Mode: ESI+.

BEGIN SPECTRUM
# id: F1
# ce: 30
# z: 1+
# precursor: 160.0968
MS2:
> 60.0815/26 [C3H10N+ (C4H4O3 lost)]
> 71.0498/16 [C4H7O+ (C3H7NO2 lost)]
> 74.0242/100 [C2H4NO2+ (C5H10O lost)]
> 87.0805/28 [C5H11O+ (C2H3NO2 lost)]
> 98.0599/17 [C5H8NO+ (C2H6O2 lost)]
> 100.0758/15 [C5H10NO+ (C2H4O2 lost)]
> 101.0599/39 [C5H9O2+ (C2H5NO lost)]
> 113.9639/14
> 114.0915/49 [C6H12NO+ (CH2O2 lost)]
> 160.0965/25 [precursor]
END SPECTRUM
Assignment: C7H14NO3+; most likely C7H13NO3 as [M+H]+. No structure assigned. Eluted at 1.5 min.
Ranked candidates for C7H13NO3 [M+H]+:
2-amino-4-oxoheptanoic acid, CCCC(=O)CC(N)C(=O)O (26%)
2-amino-5-methyl-4-oxohexanoic acid, CC(C)C(=O)CC(N)C(=O)O (9%)
none of these (65%)

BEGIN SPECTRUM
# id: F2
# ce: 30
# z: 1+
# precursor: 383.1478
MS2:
> 81.0339/27 [C5H5O+]
> 104.0528/48 [C4H10NS+]
> 168.0653/34 [C8H10NO3+]
> 182.0645/31 [C9H12NOS+]
> 212.0744/25
> 299.1062/100 [C13H19N2O4S+ (CH8O4 lost)]
> 329.1165/42 [C14H21N2O5S+ (3 H2O lost)]
> 347.1269/82 [C14H23N2O6S+ (2 H2O lost)]
> 365.1368/44 [C14H25N2O7S+ (H2O lost)]
> 383.1472/35 [precursor]
END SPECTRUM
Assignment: C14H27N2O8S+; most likely C14H26N2O8S as [M+H]+. No structure assigned. Eluted at 1.5 min.
Ranked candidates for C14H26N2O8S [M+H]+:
CSCCC(NCC(=O)C(O)C(O)C(O)CO)C(=O)NC(C)C(=O)O (in silico) (9%)
CSCCC(NC(=O)C(C)NCC(=O)C(O)C(O)C(O)CO)C(=O)O (in silico) (3%)
none of these (88%)

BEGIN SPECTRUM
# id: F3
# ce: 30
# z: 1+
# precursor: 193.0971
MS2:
> 148.0391/7 [C8H6NO2+ (C2H7N lost)]
> 148.0756/7 [C9H10NO+ (CH3NO lost)]
> 176.0706/100 [C10H10NO2+ (NH3 lost)]
> 177.0742/4
> 193.0970/25 [precursor]
END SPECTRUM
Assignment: Tentative composition C10H13N2O2+. Eluted at 1.5 min.
Ranked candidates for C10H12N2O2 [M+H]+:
3-(2-aminoethyl)-5-hydroxy-1,3-dihydroindol-2-one, NCCC1C(=O)Nc2ccc(O)cc21 (33%)
none of these (67%)

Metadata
Acquired on: Thermo Scientific Q Exactive Plus
